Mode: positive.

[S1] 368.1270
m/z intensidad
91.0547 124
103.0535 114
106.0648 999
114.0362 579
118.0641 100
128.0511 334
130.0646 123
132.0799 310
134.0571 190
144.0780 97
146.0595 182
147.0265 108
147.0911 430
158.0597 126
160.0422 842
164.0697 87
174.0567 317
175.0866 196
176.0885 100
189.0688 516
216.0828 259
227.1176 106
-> Likely formula C16H21N3O5S ([M+H]+, ion C16H22N3O5S+). Likely class: Carboxylic acids and derivatives. Estimated probability 0.94. Observed at 2.6 min.
Assigned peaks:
m/z 227.1176 C14H15N2O+ (C2H7NO4S lost)
m/z 216.0828 C13H14NS+ (C3H8N2O5 lost)
m/z 175.0866 C10H11N2O+ (C6H11NO4S lost)
m/z 164.0697 C9H10NO2+
m/z 160.0422 C6H10NO2S+
m/z 158.0597 C10H8NO+
m/z 147.0911 C9H11N2+
m/z 147.0265 C9H7S+
m/z 146.0595 C9H8NO+
m/z 132.0799 C9H10N+
m/z 130.0646 C9H8N+
m/z 118.0641 C8H8N+
m/z 114.0362 C5H8NS+
m/z 106.0648 C7H8N+
m/z 103.0535 C8H7+
m/z 91.0547 C7H7+
Structure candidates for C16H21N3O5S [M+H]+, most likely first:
CC1(C)SC(C(NC(=O)C(N)c2ccccc2)C(=O)O)NC1C(=O)O: 48%
none of these: 52%

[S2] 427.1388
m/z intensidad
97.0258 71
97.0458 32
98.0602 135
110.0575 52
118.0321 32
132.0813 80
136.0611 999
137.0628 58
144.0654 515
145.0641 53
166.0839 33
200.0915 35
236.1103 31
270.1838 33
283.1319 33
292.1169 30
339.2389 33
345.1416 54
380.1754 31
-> Likely formula C16H22N6O6S ([M+H]+, ion C16H23N6O6S+). Estimated probability 0.91. Observed at 2.6 min.
Assigned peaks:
m/z 145.0641 C10H9O+
m/z 144.0654 C6H10NO3+
m/z 132.0813 C9H10N+
m/z 98.0602 C5H8NO+
Structure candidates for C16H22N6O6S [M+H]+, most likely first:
CC(=O)NC(CCSCC1OC(n2cnc3c(N)ncnc32)C(O)C1O)C(=O)O (in silico): 21%
none of these: 79%

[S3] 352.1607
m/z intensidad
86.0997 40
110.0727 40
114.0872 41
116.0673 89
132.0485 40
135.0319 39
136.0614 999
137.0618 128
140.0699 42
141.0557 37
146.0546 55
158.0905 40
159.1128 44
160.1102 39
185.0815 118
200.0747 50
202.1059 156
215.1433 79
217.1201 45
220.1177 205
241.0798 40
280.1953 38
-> Likely formula C15H21N5O5 ([M+H]+, ion C15H22N5O5+). Estimated probability 0.90. Observed at 2.9 min.
Assigned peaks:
m/z 159.1128 C7H15N2O2+ (C8H7N3O3 lost)
m/z 140.0699 C7H10NO2+
m/z 136.0614 C5H6N5+
Structure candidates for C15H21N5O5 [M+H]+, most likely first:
N-2-Hydroxycyclopentyladenosine, OCC1OC(n2cnc3c(NC4CCCC4O)ncnc32)C(O)C1O: 15%
none of these: 85%

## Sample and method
Sample origin: Mus musculus
Instrument: maXis
Study design: Mouse fecal samples were collected longitudinally before and after antibiotic treatment, with mice gavaged with different bile acids. The design follows each mouse over time: pre-antibiotic, during treatment, and recovery.
Preparation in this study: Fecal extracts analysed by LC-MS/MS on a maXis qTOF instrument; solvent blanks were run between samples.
Material: feces
Time: week 2, t=0
Method: maXis qTOF, LC-MS/MS
Treatment: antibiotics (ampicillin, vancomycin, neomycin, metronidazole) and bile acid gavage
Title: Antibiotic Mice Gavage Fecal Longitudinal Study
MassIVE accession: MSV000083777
